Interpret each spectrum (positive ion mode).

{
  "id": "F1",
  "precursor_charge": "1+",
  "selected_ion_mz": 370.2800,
  "peakList": [[59.0496, 100, "C3H7O+"], [103.0754, 44, "C5H11O2+"], [161.1172, 14, "C8H17O3+"], [117.0912, 13, "C6H13O2+"], [353.2534, 9, "C17H37O7+ (loss of NH3)"], [101.0598, 6, "C5H9O2+"], [219.1593, 4], [60.0530, 3], [117.0549, 3], [115.0756, 3], [57.0340, 3]]
}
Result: Ion C17H40NO7+, likely [M+NH4]+ of C17H36O7; structure open. Likely class: Organooxygen compounds. RT 188 s.
Chance of each structure for C17H36O7 [M+NH4]+: CC(O)COC(C)COC(C)COC(C)COC(C)COCCO (in silico): 10%; CC(CO)OCC(C)OCC(C)OCC(C)OCC(C)OCCO (in silico): 3%; other: 87%

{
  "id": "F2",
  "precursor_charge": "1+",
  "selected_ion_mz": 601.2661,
  "peakList": [[255.1129, 100, "C15H15N2O2+"], [301.1181, 61, "C16H17N2O4+"], [285.1232, 35, "C16H17N2O3+"], [301.1546, 34, "C17H21N2O3+"], [256.1163, 17], [299.1391, 16, "C17H19N2O3+"], [224.1075, 12, "C15H14NO+"], [225.1018, 11, "C14H13N2O+"], [300.1458, 10], [283.1080, 10, "C16H15N2O3+"], [302.1217, 9], [227.1180, 7, "C14H15N2O+"], [267.1126, 7, "C16H15N2O2+"], [284.1287, 6, "C17H18NO3+"], [257.1288, 5, "C15H17N2O2+"], [91.8893, 5], [302.1577, 5], [411.1551, 4, "C22H23N2O6+"], [393.1444, 4], [351.1346, 3]]
}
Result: Ion C33H37N4O7+, likely [M+H]+ of C33H36N4O7; structure open. Likely class: Tetrapyrroles and derivatives. RT 190 s.

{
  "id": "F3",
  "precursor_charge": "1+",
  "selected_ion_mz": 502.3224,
  "peakList": [[103.0390, 100, "C4H7O3+"], [59.0496, 50, "C3H7O+"], [117.0548, 32, "C5H9O3+"], [89.0598, 31, "C4H9O2+"], [103.0755, 18, "C5H11O2+"], [133.0861, 17, "C6H13O3+"], [87.0441, 17, "C4H7O2+"], [147.1019, 13, "C7H15O3+"], [101.0600, 8, "C5H9O2+"], [147.0657, 7, "C6H11O4+"], [161.0812, 7, "C7H13O4+"], [131.0706, 4, "C6H11O3+"], [177.1122, 4], [104.0425, 3], [205.1076, 3]]
}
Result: Ion C22H48NO11+, likely [M+NH4]+ of C22H44O11; structure open. RT 190 s.
Chance of each structure for C22H44O11 [M+NH4]+: CC(C)(C)OC(=O)COCCOCCOCCOCCOCCOCCOCCOCCO: 34%; COCCOCCOCCOCCOCCOCCOCCOCCOCC(=O)OC(C)C (in silico): 6%; other: 60%

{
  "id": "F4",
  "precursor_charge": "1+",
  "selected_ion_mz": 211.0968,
  "peakList": [[149.0599, 100, "C9H9O2+ (loss of C2H6O2)"], [105.0336, 61, "C7H5O+"], [150.0632, 11], [95.0492, 7, "C6H7O+"], [106.0372, 6], [107.0856, 5, "C8H11+"], [133.1014, 4, "C10H13+ (loss of CH2O4)"], [151.1119, 4], [130.1230, 4], [71.0495, 4], [93.0699, 4], [105.0700, 4], [135.1172, 3]]
}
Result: Ion C11H15O4+, likely [M+H]+ of C11H14O4; structure open. Likely class: Benzene and substituted derivatives. RT 190 s.
Chance of each structure for C11H14O4 [M+H]+: 2-(2-Hydroxyethoxy)ethyl benzoate, O=C(OCCOCCO)c1ccccc1: 58%; other: 42%

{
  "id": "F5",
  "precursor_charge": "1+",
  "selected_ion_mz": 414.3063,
  "peakList": [[59.0496, 100, "C3H7O+"], [103.0754, 54, "C5H11O2+"], [89.0598, 32, "C4H9O2+"], [147.1018, 17, "C7H15O3+"], [161.1173, 13, "C8H17O3+"], [101.0598, 10, "C5H9O2+"], [117.0911, 7, "C6H13O2+"], [205.1436, 7, "C10H21O4+"], [397.2791, 6, "C19H41O8+ (loss of NH3)"], [159.1169, 5, "C12H15+"], [117.0548, 4, "C5H9O3+"], [219.1587, 4, "C11H23O4+"], [57.0340, 3], [60.0530, 3]]
}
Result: Ion C19H44NO8+, likely [M+NH4]+ of C19H40O8; structure open. Likely class: Organooxygen compounds. RT 191 s.
Chance of each structure for C19H40O8 [M+NH4]+: CC(CO)OCC(C)OCC(C)OCC(C)OCC(C)OCCOCCO (in silico): 8%; CC(O)COC(C)COC(C)COC(C)COC(C)COCCOCCO (in silico): 3%; other: 89%

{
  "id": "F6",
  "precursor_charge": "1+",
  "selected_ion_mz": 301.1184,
  "peakList": [[255.1129, 100, "C15H15N2O2+ (loss of CH2O2)"], [256.1166, 19], [227.1178, 14, "C14H15N2O+ (loss of C2H2O3)"], [301.1185, 13, "precursor"], [227.0812, 7, "C13H11N2O2+ (loss of C3H6O2)"], [240.0892, 6], [283.1076, 6, "C16H15N2O3+ (loss of H2O)"], [164.9205, 6], [180.1022, 5, "C10H14NO2+"], [241.0972, 5, "C14H13N2O2+ (loss of C2H4O2)"], [210.0916, 4], [238.0859, 3], [256.0966, 3]]
}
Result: Composition C16H17N2O4+; not identified further. RT 191 s.

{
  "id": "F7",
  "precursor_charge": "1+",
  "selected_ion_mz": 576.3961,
  "peakList": [[89.0598, 100, "C4H9O2+"], [133.0862, 52, "C6H13O3+"], [59.0496, 26, "C3H7O+"], [147.1018, 18, "C7H15O3+"], [103.0754, 16, "C5H11O2+"], [87.0441, 10, "C4H7O2+"], [101.0599, 7, "C5H9O2+"], [177.1123, 7, "C8H17O4+"], [191.1283, 5, "C9H19O4+"], [134.0892, 4], [90.0632, 4]]
}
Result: Ion C26H58NO12+, likely [M+NH4]+ of C26H54O12; structure open. RT 192 s.
Chance of each structure for C26H54O12 [M+NH4]+: COCCOCCOCCOCCOCCOCCOCCOCCOCCOCCOCCOC(C)C: 21%; CCCOCCOCCOCCOCCOCCOCCOCCOCCOCCOCCOCCOC: 9%; CCCOCCOCCOCCOCC(COCCOCCOCCOC)OCCOCCOCCOC: 4%; other: 66%

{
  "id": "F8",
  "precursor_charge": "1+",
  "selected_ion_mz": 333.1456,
  "peakList": [[283.1078, 100, "C16H15N2O3+ (loss of CH6O2)"], [241.0972, 86, "C14H13N2O2+ (loss of C3H8O3)"], [301.1183, 39, "C16H17N2O4+ (loss of CH4O)"], [284.1112, 22], [229.0972, 21, "C13H13N2O2+"], [226.0738, 19, "C13H10N2O2+•"], [242.1009, 16], [255.1129, 15, "C15H15N2O2+ (loss of C2H6O3)"], [302.1222, 8], [240.0894, 7], [213.1026, 5, "C13H13N2O+"], [55.0183, 4, "C3H3O+"], [227.1178, 3]]
}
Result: Ion C17H21N2O5+, likely [M+H]+ of C17H20N2O5; structure open. RT 193 s.

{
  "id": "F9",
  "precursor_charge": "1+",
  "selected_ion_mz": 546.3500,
  "peakList": [[103.0391, 100, "C4H7O3+"], [89.0598, 31, "C4H9O2+"], [59.0496, 28, "C3H7O+"], [117.0549, 24, "C5H9O3+"], [87.0441, 18, "C4H7O2+"], [133.0862, 15, "C6H13O3+"], [335.2215, 13], [103.0755, 12, "C5H11O2+"], [147.1018, 10, "C7H15O3+"], [147.0656, 8, "C6H11O4+"], [271.2058, 8, "C19H27O+"], [161.0809, 5, "C7H13O4+"], [289.2162, 4, "C19H29O2+"], [299.2002, 4], [336.2243, 4], [317.2115, 4], [429.4187, 3], [229.1951, 3], [101.0598, 3], [303.0238, 3], [256.2772, 3], [131.0707, 3]]
}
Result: Ion C24H52NO12+, likely [M+NH4]+ of C24H48O12; structure open. RT 193 s.
Chance of each structure for C24H48O12 [M+NH4]+: CC(C)(C)OC(=O)COCCOCCOCCOCCOCCOCCOCCOCCOCCO: 16%; COCCOCCOCCOCCOCCOCCOCCOCCOCCOCC(=O)OC(C)C (in silico): 5%; other: 79%

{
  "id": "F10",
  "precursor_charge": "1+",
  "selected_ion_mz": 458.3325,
  "peakList": [[59.0496, 100, "C3H7O+"], [89.0598, 67, "C4H9O2+"], [103.0755, 65, "C5H11O2+"], [147.1019, 36, "C7H15O3+"], [133.0863, 17, "C6H13O3+"], [101.0598, 13, "C5H9O2+"], [161.1173, 13, "C8H17O3+"], [205.1437, 8, "C10H21O4+"], [117.0912, 7, "C6H13O2+"], [117.0548, 7, "C5H9O3+"], [191.1282, 4, "C9H19O4+"], [87.0441, 4, "C4H7O2+"], [57.0340, 4, "C3H5O+"], [104.0787, 4], [148.1051, 4], [441.3064, 3], [60.0530, 3]]
}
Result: Ion C21H48NO9+, likely [M+NH4]+ of C21H44O9; structure open. RT 194 s.
Chance of each structure for C21H44O9 [M+NH4]+: CCCCOCCOCCOCCOCCOCCOCCOCCOCCOC: 17%; other: 83%

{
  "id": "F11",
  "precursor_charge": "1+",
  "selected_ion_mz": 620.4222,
  "peakList": [[89.0598, 100, "C4H9O2+"], [133.0863, 49, "C6H13O3+"], [59.0496, 22, "C3H7O+"], [103.0754, 17, "C5H11O2+"], [147.1017, 13, "C7H15O3+"], [87.0442, 12, "C4H7O2+"], [177.1123, 10, "C8H17O4+"], [101.0598, 6, "C5H9O2+"], [191.1282, 5, "C9H19O4+"], [90.0632, 4]]
}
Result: Ion C28H62NO13+, likely [M+NH4]+ of C28H58O13; structure open. Likely class: Organooxygen compounds. RT 194 s.

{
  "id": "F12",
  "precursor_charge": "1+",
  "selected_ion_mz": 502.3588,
  "peakList": [[59.0496, 100, "C3H7O+"], [89.0598, 100, "C4H9O2+"], [103.0755, 57, "C5H11O2+"], [147.1019, 41, "C7H15O3+"], [133.0863, 30, "C6H13O3+"], [101.0599, 19, "C5H9O2+"], [87.0441, 10, "C4H7O2+"], [191.1281, 9, "C9H19O4+"], [161.1173, 9, "C8H17O3+"], [205.1436, 8, "C10H21O4+"], [117.0549, 7, "C5H9O3+"], [117.0911, 6, "C6H13O2+"], [90.0631, 5], [148.1055, 4], [145.0863, 3], [104.0790, 3]]
}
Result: Ion C23H52NO10+, likely [M+NH4]+ of C23H48O10; structure open. RT 196 s.
Chance of each structure for C23H48O10 [M+NH4]+: CCCCOCCOCCOCCOCCOCCOCCOCCOCCOCCOC: 20%; other: 80%

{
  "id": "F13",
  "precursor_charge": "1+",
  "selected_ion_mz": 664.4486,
  "peakList": [[89.0598, 100, "C4H9O2+"], [133.0863, 48, "C6H13O3+"], [59.0496, 21, "C3H7O+"], [103.0754, 15, "C5H11O2+"], [147.1019, 10, "C7H15O3+"], [87.0441, 10, "C4H7O2+"], [177.1126, 10, "C8H17O4+"], [191.1287, 5, "C9H19O4+"], [101.0601, 5, "C5H9O2+"], [134.0898, 5], [90.0631, 4], [178.1163, 3]]
}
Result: Ion C30H66NO14+, likely [M+NH4]+ of C30H62O14; structure open. RT 196 s.

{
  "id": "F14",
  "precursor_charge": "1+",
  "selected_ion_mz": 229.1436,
  "peakList": [[69.0702, 100, "C5H9+"], [143.0706, 92, "C7H11O3+ (loss of C5H10O)"], [229.1436, 63, "precursor"], [125.0600, 30, "C7H9O2+"], [97.0649, 20, "C6H9O+"], [161.0809, 17, "C7H13O4+ (loss of C5H8)"], [79.0544, 10, "C6H7+"], [115.0755, 8, "C6H11O2+"], [144.0739, 7], [73.0651, 6, "C4H9O+"], [211.1333, 6, "C12H19O3+ (loss of H2O)"], [147.1172, 6, "C11H15+ (loss of CH6O4)"], [70.0735, 5], [193.1231, 4, "C12H17O2+ (loss of 2 H2O)"], [109.0651, 4]]
}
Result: Composition C12H21O4+; not identified further. RT 197 s.

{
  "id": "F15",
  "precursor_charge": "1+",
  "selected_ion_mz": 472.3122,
  "peakList": [[117.0549, 100, "C5H9O3+"], [59.0496, 83, "C3H7O+"], [87.0442, 76, "C4H7O2+"], [103.0391, 53, "C4H7O3+"], [89.0599, 22, "C4H9O2+"], [103.0754, 20, "C5H11O2+"], [101.0598, 14, "C5H9O2+"], [161.0811, 14, "C7H13O4+"], [64.9778, 13], [200.9528, 10], [131.0707, 7, "C6H11O3+"], [161.1173, 7, "C8H17O3+"], [147.1020, 6, "C7H15O3+"], [118.0583, 6], [88.0477, 6], [211.1862, 5], [219.1230, 5, "C10H19O5+"], [291.1178, 5], [133.0864, 4, "C6H13O3+"], [355.2980, 4], [334.8214, 4], [104.0423, 4], [92.9336, 4], [163.8296, 4], [50.0642, 4], [70.9301, 3], [53.9210, 3], [79.0200, 3], [57.8892, 3]]
}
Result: Ion C21H46NO10+, likely [M+NH4]+ of C21H42O10; structure open. Likely class: Carboxylic acids and derivatives. RT 199 s.
Chance of each structure: CCCCOCCOCCOCCOCCOCCOCCOCCOCC(=O)OC as [M+NH4]+: 24%; COCCOCCOCCOCCOCCOCCOCCOCC(=O)OC(C)(C)C as [M+NH4]+: 13%; COCCOCCOCCOCCOCCOCCOCCOCCOCCOCCN as [M+H]+: 6%; other: 57%

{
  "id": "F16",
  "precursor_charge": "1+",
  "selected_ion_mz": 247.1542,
  "peakList": [[229.1436, 100, "C12H21O4+ (loss of H2O)"], [125.0965, 82, "C8H13O+"], [97.1013, 69, "C7H13+"], [189.1126, 48], [171.1018, 29, "C9H15O3+ (loss of C3H8O2)"], [83.0857, 19, "C6H11+"], [107.0857, 18, "C8H11+"], [55.0548, 15, "C4H7+"], [230.1470, 14], [135.0808, 8, "C9H11O+"], [126.0998, 8], [67.0546, 8, "C5H7+"], [153.0912, 7, "C9H13O2+ (loss of C3H10O3)"], [81.0701, 6, "C6H9+"], [69.0338, 6], [98.1047, 6], [190.1160, 5], [124.0873, 5], [79.0545, 5, "C6H7+"], [69.0702, 5, "C5H9+"], [193.1229, 4, "C12H17O2+ (loss of 3 H2O)"], [93.0700, 4, "C7H9+"], [143.1070, 4, "C8H15O2+"], [211.1333, 4, "C12H19O3+ (loss of 2 H2O)"], [172.1051, 3]]
}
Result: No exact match. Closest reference: Azelaic acid, O=C(O)CCCCCCCC(=O)O ([M+H]+ 189.1121), shifted by +58.0419 (+C3H6O). (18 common, 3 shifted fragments) Ion C12H23O5+, neutral C12H22O5. The scaffold is a hypothesis. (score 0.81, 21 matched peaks). RT 199 s.

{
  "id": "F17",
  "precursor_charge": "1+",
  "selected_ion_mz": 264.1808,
  "peakList": [[229.1436, 100, "C12H21O4+ (loss of H2O + NH3)"], [125.0965, 30, "C8H13O+"], [189.1127, 29, "C9H17O4+ (loss of C3H9NO)"], [97.1013, 23, "C7H13+"], [171.1018, 16, "C9H15O3+ (loss of C3H11NO2)"], [230.1469, 16], [61.0401, 11], [60.0449, 9], [107.0857, 7, "C8H11+"], [83.0857, 7, "C6H11+"], [55.0548, 4], [153.0913, 4], [190.1160, 3]]
}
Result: Composition C12H26NO5+; not identified further. RT 200 s.

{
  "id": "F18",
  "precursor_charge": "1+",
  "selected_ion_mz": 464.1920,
  "peakList": [[288.1596, 100, "C17H22NO3+"], [203.0710, 71, "C12H11O3+"], [289.1628, 19], [137.0600, 13, "C8H9O2+"], [204.0740, 9], [167.0856, 8, "C13H11+"], [464.1925, 5, "precursor"], [112.0759, 5, "C6H10NO+"], [86.0966, 4, "C5H12N+"], [91.8897, 4]]
}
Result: Ion C23H30NO9+, likely [M+H]+ of C23H29NO9; structure open. Likely class: Organooxygen compounds. RT 202 s.
Chance of each structure for C23H29NO9 [M+H]+: COc1cc(C=CC=CC(=O)N2CCCCC2)ccc1OC1OC(C(=O)O)C(O)C(O)C1O (in silico): 21%; COc1ccc(C=CC=CC(=O)N2CCCCC2)cc1OC1OC(C(=O)O)C(O)C(O)C1O (in silico): 3%; other: 76%

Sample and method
Organism: Homo sapiens
MS platform: Q Exactive
Study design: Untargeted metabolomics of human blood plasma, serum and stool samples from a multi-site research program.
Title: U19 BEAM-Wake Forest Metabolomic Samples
